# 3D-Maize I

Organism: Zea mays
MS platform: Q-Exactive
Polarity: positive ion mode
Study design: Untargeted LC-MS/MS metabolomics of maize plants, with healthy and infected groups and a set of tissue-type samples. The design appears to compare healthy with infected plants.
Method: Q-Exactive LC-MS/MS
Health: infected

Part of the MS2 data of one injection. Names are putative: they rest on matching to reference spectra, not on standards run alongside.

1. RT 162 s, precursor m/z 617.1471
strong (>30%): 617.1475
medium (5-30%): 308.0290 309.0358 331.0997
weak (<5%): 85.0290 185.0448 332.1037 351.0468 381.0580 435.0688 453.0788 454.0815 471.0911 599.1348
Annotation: The ion is C27H30NaO15+. Estimated probability 0.99.
Fragment ions: 617.1475: C27H30NaO15+ precursor; 471.0911: C21H20NaO11+ (loss of C6H10O4); 453.0788: C21H18NaO10+ (loss of C6H12O5); 435.0688: C21H16NaO9+ (loss of C6H14O6); 381.0580: C18H14NaO8+; 351.0468: C17H12NaO7+; 331.0997: C12H20NaO9+; 308.0290: C15H9NaO6+•; 185.0448: C8H9O5+; 85.0290: C4H5O2+

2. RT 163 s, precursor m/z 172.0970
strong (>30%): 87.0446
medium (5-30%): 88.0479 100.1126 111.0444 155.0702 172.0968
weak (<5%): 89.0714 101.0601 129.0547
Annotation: The ion is C8H14NO3+. Estimated probability 0.99.
Fragment ions: 172.0968: C8H14NO3+ precursor; 155.0702: C8H11O3+ (loss of NH3); 129.0547: C6H9O3+ (loss of C2H5N); 111.0444: C6H7O2+ (loss of C2H7NO); 101.0601: C5H9O2+ (loss of C3H5NO); 100.1126: C6H14N+ (loss of C2O3); 87.0446: C4H7O2+ (loss of C4H7NO)

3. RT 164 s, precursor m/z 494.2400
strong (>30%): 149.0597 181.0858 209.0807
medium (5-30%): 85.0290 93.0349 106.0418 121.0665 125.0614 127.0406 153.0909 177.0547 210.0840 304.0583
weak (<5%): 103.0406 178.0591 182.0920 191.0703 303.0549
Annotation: Ion C25H36NO9+, likely [M+NH4]+ of C25H32O9; structure open. Estimated probability 0.98.
Fragment ions: 209.0807: C11H13O4+; 191.0703: C11H11O3+; 181.0858: C10H13O3+; 177.0547: C10H9O3+; 153.0909: C9H13O2+; 149.0597: C9H9O2+; 85.0290: C4H5O2+
Candidates for C25H32O9 [M+NH4]+, with the chance of each: COc1cc(C(OC(C)=O)C(C)Oc2c(OC)cc(C=CCO)cc2OC)cc(OC)c1OC (12%); none of these (88%)

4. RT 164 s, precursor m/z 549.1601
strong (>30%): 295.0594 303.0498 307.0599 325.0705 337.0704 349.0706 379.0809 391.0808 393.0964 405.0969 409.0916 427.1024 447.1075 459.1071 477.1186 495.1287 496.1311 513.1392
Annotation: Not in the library, but it fragments like Isoschaftoside (O=c1cc(-c2ccc(O)cc2)oc2c(C3OC(CO)C(O)C(O)C3O)c(O)c(C3OCC(O)C(O)C3O)c(O)c12) offset by -15.9949 = -O. Likely C26H28O13, observed as [M+H]+. The formula is firmer than the structure.
Fragment ions: 513.1392: C26H25O11+ (loss of 2 H2O); 495.1287: C26H23O10+ (loss of 3 H2O); 477.1186: C26H21O9+ (loss of H8O4); 459.1071: C26H19O8+ (loss of H10O5); 447.1075: C25H19O8+ (loss of CH10O5); 427.1024: C22H19O9+ (loss of C4H10O4); 405.0969: C23H17O7+ (loss of C3H12O6); 337.0704: C19H13O6+; 325.0705: C18H13O6+; 307.0599: C18H11O5+; 295.0594: C17H11O5+

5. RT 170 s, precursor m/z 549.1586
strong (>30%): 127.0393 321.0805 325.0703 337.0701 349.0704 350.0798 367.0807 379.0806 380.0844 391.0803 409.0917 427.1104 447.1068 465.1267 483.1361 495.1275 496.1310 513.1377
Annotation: Ion C26H29O13+, likely [M+H]+ of C26H28O13; structure open. Class: Flavonoids. Estimated probability 0.96.
Fragment ions: 513.1377: C26H25O11+ (loss of 2 H2O); 495.1275: C26H23O10+ (loss of 3 H2O); 447.1068: C25H19O8+ (loss of CH10O5); 367.0807: C20H15O7+ (loss of C6H14O6); 350.0798: C20H14O6+•; 337.0701: C19H13O6+; 325.0703: C18H13O6+; 321.0805: C12H17O10+; 127.0393: C6H7O3+

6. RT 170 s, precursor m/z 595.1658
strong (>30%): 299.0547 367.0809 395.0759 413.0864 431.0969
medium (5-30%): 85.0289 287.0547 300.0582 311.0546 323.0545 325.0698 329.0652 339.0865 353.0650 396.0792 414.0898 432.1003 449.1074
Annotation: The ion is C27H31O15+. Estimated probability 1.00.
Fragment ions: 449.1074: C21H21O11+ (loss of C6H10O4); 431.0969: C21H19O10+ (loss of C6H12O5); 413.0864: C21H17O9+ (loss of C6H14O6); 367.0809: C20H15O7+; 353.0650: C19H13O7+; 339.0865: C19H15O6+; 329.0652: C17H13O7+; 325.0698: C18H13O6+; 323.0545: C18H11O6+; 311.0546: C17H11O6+; 299.0547: C16H11O6+; 287.0547: C15H11O6+; 85.0289: C4H5O2+

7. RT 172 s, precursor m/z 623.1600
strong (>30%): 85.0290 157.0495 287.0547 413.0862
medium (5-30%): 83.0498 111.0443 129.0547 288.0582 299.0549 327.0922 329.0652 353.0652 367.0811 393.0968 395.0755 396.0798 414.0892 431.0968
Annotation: Ion C28H31O16+, likely [M+H]+ of C28H30O16; structure open. Estimated probability 0.92.
Fragment ions: 431.0968: C21H19O10+ (loss of C7H12O6); 413.0862: C21H17O9+; 395.0755: C21H15O8+; 393.0968: C22H17O7+; 367.0811: C20H15O7+; 353.0652: C19H13O7+; 329.0652: C17H13O7+; 327.0922: C11H19O11+; 299.0549: C16H11O6+; 287.0547: C15H11O6+; 157.0495: C7H9O4+; 129.0547: C6H9O3+; 111.0443: C6H7O2+; 85.0290: C4H5O2+; 83.0498: C5H7O+

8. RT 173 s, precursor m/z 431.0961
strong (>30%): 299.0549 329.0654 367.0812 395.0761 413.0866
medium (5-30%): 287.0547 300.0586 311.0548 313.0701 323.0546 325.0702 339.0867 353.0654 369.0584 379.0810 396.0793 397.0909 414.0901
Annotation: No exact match. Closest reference: a known compound, O=C1c2c(O)cc(O)cc2OC(c2ccc(O)c(OC3OC(CO)C(O)C(O)C3O)c2)C1O ([M+H-H2O]+ 449.1078), shifted by -18.0106 (-H2O). That gives C21H19O10+. The scaffold is a hypothesis. Co-elutes with 6, which gives this ion as a fragment: possibly formed in the source.
Fragment ions: 413.0866: C21H17O9+ (loss of H2O); 395.0761: C21H15O8+ (loss of 2 H2O); 367.0812: C20H15O7+ (loss of CH2O2 + H2O); 353.0654: C19H13O7+ (loss of C2H6O3); 339.0867: C19H15O6+ (loss of C2H4O4); 329.0654: C17H13O7+ (loss of C4H6O3); 325.0702: C18H13O6+ (loss of C3H6O4); 313.0701: C17H13O6+ (loss of C4H6O4); 311.0548: C17H11O6+ (loss of C4H8O4); 299.0549: C16H11O6+ (loss of C5H8O4); 287.0547: C15H11O6+ (loss of C6H8O4)

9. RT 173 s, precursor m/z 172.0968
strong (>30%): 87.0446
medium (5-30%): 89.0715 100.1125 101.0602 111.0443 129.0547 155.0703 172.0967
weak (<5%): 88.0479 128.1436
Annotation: The ion is C8H14NO3+. Estimated probability 0.99.
Fragment ions: 172.0967: C8H14NO3+ precursor; 155.0703: C8H11O3+ (loss of NH3); 129.0547: C6H9O3+ (loss of C2H5N); 111.0443: C6H7O2+ (loss of C2H7NO); 101.0602: C5H9O2+ (loss of C3H5NO); 100.1125: C6H14N+ (loss of C2O3); 87.0446: C4H7O2+ (loss of C4H7NO)

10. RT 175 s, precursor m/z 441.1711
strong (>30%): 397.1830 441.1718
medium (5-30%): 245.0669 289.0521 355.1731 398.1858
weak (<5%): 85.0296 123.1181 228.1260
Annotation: Ion C19H30NaO10+, likely [M+Na]+ of C19H30O10; structure open. Estimated probability 0.91.
Fragment ions: 441.1718: C19H30NaO10+ precursor; 397.1830: C18H30NaO8+ (loss of CO2); 355.1731: C16H28NaO7+ (loss of C3H2O3); 289.0521: C9H14NaO9+ (loss of C10H16O); 245.0669: C10H13O7+ (loss of C9H17NaO3)

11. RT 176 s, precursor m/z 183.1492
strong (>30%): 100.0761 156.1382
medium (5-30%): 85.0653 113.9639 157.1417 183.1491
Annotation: Ion C10H19N2O+, likely [M+H]+ of C10H18N2O; structure open. Estimated probability 0.99.
Fragment ions: 183.1491: C10H19N2O+ precursor; 156.1382: C9H18NO+ (loss of HCN); 100.0761: C5H10NO+ (loss of C5H9N); 85.0653: C5H9O+ (loss of C5H10N2)

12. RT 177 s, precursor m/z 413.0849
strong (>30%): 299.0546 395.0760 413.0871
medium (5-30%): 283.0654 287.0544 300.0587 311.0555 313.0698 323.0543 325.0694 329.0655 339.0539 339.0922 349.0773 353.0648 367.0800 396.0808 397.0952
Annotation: The ion is C21H17O9+. Estimated probability 0.99.
Fragment ions: 413.0871: C21H17O9+ precursor; 395.0760: C21H15O8+ (loss of H2O); 367.0800: C20H15O7+ (loss of CH2O2); 353.0648: C19H13O7+ (loss of C2H4O2); 329.0655: C17H13O7+ (loss of C4H4O2); 323.0543: C18H11O6+ (loss of C3H6O3); 313.0698: C17H13O6+ (loss of C4H4O3); 311.0555: C17H11O6+ (loss of C4H6O3); 299.0546: C16H11O6+ (loss of C5H6O3); 287.0544: C15H11O6+ (loss of C6H6O3)

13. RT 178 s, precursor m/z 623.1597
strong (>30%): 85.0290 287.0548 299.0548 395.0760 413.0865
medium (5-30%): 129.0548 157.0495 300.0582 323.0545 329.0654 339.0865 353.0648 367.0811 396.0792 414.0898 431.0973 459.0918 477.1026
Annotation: Ion C28H31O16+, likely [M+H]+ of C28H30O16; structure open. Estimated probability 0.96.
Fragment ions: 477.1026: C22H21O12+ (loss of C6H10O4); 459.0918: C22H19O11+ (loss of C6H12O5); 431.0973: C21H19O10+ (loss of C7H12O6); 413.0865: C21H17O9+; 395.0760: C21H15O8+; 367.0811: C20H15O7+; 353.0648: C19H13O7+; 339.0865: C19H15O6+; 329.0654: C17H13O7+; 323.0545: C18H11O6+; 299.0548: C16H11O6+; 287.0548: C15H11O6+; 157.0495: C7H9O4+; 129.0548: C6H9O3+; 85.0290: C4H5O2+

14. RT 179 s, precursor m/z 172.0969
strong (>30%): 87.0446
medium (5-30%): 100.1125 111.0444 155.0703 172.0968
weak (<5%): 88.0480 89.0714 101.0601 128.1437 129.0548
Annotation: The ion is C8H14NO3+. Estimated probability 0.99.
Fragment ions: 172.0968: C8H14NO3+ precursor; 155.0703: C8H11O3+ (loss of NH3); 129.0548: C6H9O3+ (loss of C2H5N); 111.0444: C6H7O2+ (loss of C2H7NO); 101.0601: C5H9O2+ (loss of C3H5NO); 100.1125: C6H14N+ (loss of C2O3); 87.0446: C4H7O2+ (loss of C4H7NO)

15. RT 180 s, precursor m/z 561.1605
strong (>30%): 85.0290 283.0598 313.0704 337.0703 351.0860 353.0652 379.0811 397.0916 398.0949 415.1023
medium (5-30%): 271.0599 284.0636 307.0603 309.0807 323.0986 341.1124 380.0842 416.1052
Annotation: [M+H]+ of C27H28O13: cassiaoccidentalin A, CC1OC(c2c(O)cc3oc(-c4ccc(O)cc4)cc(=O)c3c2O)C(OC2OC(C)C(O)C(O)C2O)C(=O)C1O, or an isomer much like it. Class: Flavonoids. Estimated probability 0.92.
Fragment ions: 415.1023: C21H19O9+ (loss of C6H10O4); 397.0916: C21H17O8+ (loss of C6H12O5); 379.0811: C21H15O7+ (loss of C6H14O6); 353.0652: C19H13O7+; 351.0860: C20H15O6+; 337.0703: C19H13O6+; 323.0986: C12H19O10+; 313.0704: C17H13O6+; 309.0807: C11H17O10+; 307.0603: C18H11O5+; 283.0598: C16H11O5+; 271.0599: C15H11O5+; 85.0290: C4H5O2+
Candidates for C27H28O13 [M+H]+, with the chance of each: cassiaoccidentalin A, CC1OC(c2c(O)cc3oc(-c4ccc(O)cc4)cc(=O)c3c2O)C(OC2OC(C)C(O)C(O)C2O)C(=O)C1O (17%); CC1OC(c2c(O)cc(O)c3c(=O)cc(-c4ccc(O)cc4)oc23)C(OC2OC(C)C(O)C(O)C2O)C(=O)C1O (4%); none of these (79%)

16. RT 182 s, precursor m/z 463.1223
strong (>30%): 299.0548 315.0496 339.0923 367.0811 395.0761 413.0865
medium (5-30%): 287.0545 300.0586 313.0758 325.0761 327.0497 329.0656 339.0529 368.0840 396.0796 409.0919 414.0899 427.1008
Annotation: The ion is C22H23O11+. Estimated probability 0.99.
Fragment ions: 413.0865: C21H17O9+ (loss of CH6O2); 409.0919: C22H17O8+ (loss of 3 H2O); 395.0761: C21H15O8+ (loss of CH8O3); 367.0811: C20H15O7+ (loss of C2H8O4); 329.0656: C17H13O7+ (loss of C5H10O4); 327.0497: C17H11O7+ (loss of C5H12O4); 325.0761: C11H17O11+ (loss of C11H6); 315.0496: C16H11O7+ (loss of C6H12O4); 313.0758: C10H17O11+ (loss of C12H6); 299.0548: C16H11O6+ (loss of C6H12O5); 287.0545: C15H11O6+ (loss of C7H12O5)

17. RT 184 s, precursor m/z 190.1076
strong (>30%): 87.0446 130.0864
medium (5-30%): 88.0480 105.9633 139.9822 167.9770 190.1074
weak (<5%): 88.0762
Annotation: The ion is C8H16NO4+. Class: Carboxylic acids and derivatives. Estimated probability 1.00.
Fragment ions: 190.1074: C8H16NO4+ precursor; 130.0864: C6H12NO2+ (loss of C2H4O2); 88.0762: C4H10NO+ (loss of C4H6O3); 87.0446: C4H7O2+ (loss of C4H9NO2)

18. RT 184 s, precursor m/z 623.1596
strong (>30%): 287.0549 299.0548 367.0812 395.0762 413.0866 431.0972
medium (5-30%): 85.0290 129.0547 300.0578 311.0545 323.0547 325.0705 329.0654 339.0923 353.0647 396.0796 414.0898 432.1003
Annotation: Ion C28H31O16+, likely [M+H]+ of C28H30O16; structure open. Estimated probability 0.96.
Fragment ions: 431.0972: C21H19O10+ (loss of C7H12O6); 413.0866: C21H17O9+; 395.0762: C21H15O8+; 367.0812: C20H15O7+; 353.0647: C19H13O7+; 339.0923: C12H19O11+; 329.0654: C17H13O7+; 325.0705: C18H13O6+; 323.0547: C18H11O6+; 311.0545: C17H11O6+; 299.0548: C16H11O6+; 287.0549: C15H11O6+; 129.0547: C6H9O3+; 85.0290: C4H5O2+

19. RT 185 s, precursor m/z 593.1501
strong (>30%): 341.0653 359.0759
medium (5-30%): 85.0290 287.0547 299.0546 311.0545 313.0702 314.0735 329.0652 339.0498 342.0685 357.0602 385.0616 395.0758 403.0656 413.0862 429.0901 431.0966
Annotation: Ion C27H29O15+, likely [M+H]+ of C27H28O15; structure open. Class: Flavonoids. Estimated probability 0.97.
Fragment ions: 431.0966: C21H19O10+ (loss of C6H10O5); 429.0901: C14H21O15+ (loss of C13H8); 413.0862: C21H17O9+ (loss of C6H12O6); 403.0656: C19H15O10+ (loss of C8H14O5); 395.0758: C21H15O8+ (loss of C6H14O7); 385.0616: C12H17O14+; 359.0759: C18H15O8+; 357.0602: C18H13O8+; 341.0653: C18H13O7+; 339.0498: C18H11O7+; 329.0652: C17H13O7+; 313.0702: C17H13O6+; 311.0545: C17H11O6+; 299.0546: C16H11O6+; 287.0547: C15H11O6+; 85.0290: C4H5O2+

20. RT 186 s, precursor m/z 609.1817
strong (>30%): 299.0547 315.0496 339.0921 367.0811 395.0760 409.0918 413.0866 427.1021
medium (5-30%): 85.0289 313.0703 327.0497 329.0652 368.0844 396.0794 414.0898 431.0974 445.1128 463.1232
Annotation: Tentative: Diosmin (C28H32O15, [M+H]+), COc1ccc(-c2cc(=O)c3c(O)cc(OC4OC(COC5OC(C)C(O)C(O)C5O)C(O)C(O)C4O)cc3o2)cc1O, or a close isomer. Belongs to Phenylpropanoids and polyketides / Flavonoids.
Fragment ions: 463.1232: C22H23O11+ (loss of C6H10O4); 445.1128: C22H21O10+ (loss of C6H12O5); 431.0974: C21H19O10+ (loss of C7H14O5); 413.0866: C21H17O9+ (loss of C7H16O6); 367.0811: C20H15O7+; 339.0921: C12H19O11+
